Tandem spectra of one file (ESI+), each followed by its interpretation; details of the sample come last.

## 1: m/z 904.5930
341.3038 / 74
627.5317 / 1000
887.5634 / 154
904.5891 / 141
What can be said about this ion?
Ion C47H87NO13P+, likely [M+NH4]+ of C47H83O13P; structure open. Class: Glycerophospholipids. Elutes at 347 s.
Fragment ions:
- 341.3038: C21H41O3+
- 887.5634: C47H84O13P+ (loss of NH3)
- 904.5891: C47H87NO13P+ precursor

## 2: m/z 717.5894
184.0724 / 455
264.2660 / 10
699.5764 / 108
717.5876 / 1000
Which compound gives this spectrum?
Level 3: SM 35:1;O2 | C40H81N2O6P | [M+H]+. Only the total of carbons and double bonds is known. Elutes at 349 s.

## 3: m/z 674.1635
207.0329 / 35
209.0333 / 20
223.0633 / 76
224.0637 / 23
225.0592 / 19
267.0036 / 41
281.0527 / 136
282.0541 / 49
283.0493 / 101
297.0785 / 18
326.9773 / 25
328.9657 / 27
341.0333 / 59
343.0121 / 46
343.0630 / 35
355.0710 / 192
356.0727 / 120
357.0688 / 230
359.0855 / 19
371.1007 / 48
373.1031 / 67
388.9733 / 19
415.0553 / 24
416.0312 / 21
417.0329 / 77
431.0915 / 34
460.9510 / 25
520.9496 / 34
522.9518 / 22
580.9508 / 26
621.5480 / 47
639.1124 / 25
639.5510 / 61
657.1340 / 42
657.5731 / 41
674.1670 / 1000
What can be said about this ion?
No annotation. Elutes at 356 s.

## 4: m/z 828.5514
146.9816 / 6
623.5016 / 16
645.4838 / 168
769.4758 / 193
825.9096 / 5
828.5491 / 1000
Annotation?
Ion C46H80NNaO8P+, likely [M+Na]+ of C46H80NO8P; structure open. Elutes at 365 s.
Fragment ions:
- 769.4758: C43H71NaO8P+ (loss of C3H9N)
- 828.5491: C46H80NNaO8P+ precursor

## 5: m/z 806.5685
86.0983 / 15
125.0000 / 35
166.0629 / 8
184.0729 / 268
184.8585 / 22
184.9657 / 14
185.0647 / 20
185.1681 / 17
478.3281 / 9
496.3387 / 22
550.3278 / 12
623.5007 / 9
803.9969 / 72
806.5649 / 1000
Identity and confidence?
Level 3: PC 38:6 | C46H80NO8P | [M+H]+. Elutes at 370 s.
Fragment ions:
- 125.0000: C2H6O4P+
- 184.0729: C5H15NO4P+
- 496.3387: C24H51NO7P+
- 550.3278: C30H49NO6P+
- 806.5649: C46H81NO8P+ precursor

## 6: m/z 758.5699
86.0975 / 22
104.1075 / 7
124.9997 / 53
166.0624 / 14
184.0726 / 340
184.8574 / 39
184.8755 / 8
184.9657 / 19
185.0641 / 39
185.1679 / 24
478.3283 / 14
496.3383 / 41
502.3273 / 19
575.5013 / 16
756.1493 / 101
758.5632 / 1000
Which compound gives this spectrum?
phosphatidylcholine; PC 34:2; C42H80NO8P; [M+H]+. Elutes at 376 s.
Fragment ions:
- 86.0975: C5H12N+
- 124.9997: C2H6O4P+
- 166.0624: C5H13NO3P+
- 184.0726: C5H15NO4P+
- 478.3283: C24H49NO6P+
- 496.3383: C24H51NO7P+
- 502.3273: C26H49NO6P+
- 575.5013: C37H67O4+
- 758.5632: C42H81NO8P+ precursor

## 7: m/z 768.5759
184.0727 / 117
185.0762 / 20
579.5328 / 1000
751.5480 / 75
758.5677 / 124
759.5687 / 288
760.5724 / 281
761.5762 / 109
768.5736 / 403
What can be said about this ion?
phosphatidylglycerol (or its isomer BMP); PG 34:0; C40H79O10P; [M+NH4]+. Elutes at 377 s.
Fragment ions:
- 579.5328: C37H71O4+
- 751.5480: C40H80O10P+ (loss of NH3)
- 768.5736: C40H83NO10P+ precursor

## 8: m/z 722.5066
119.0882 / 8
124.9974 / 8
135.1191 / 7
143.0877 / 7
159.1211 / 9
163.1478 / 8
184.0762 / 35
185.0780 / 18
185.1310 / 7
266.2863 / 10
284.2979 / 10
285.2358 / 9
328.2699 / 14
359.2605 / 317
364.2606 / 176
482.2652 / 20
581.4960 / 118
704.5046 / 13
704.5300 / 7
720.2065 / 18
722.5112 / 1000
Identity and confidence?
Ion formula C41H73NO7P+; adduct and structure open. Elutes at 379 s.
Fragment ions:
- 184.0762: C12H10NO+
- 359.2605: C23H35O3+
- 364.2606: C18H39NO4P+
- 482.2652: C25H41NO6P+
- 581.4960: C39H65O3+
- 704.5046: C41H71NO6P+ (loss of H2O)
- 722.5112: C41H73NO7P+ precursor

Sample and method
Run type: pooled QC
Dataset: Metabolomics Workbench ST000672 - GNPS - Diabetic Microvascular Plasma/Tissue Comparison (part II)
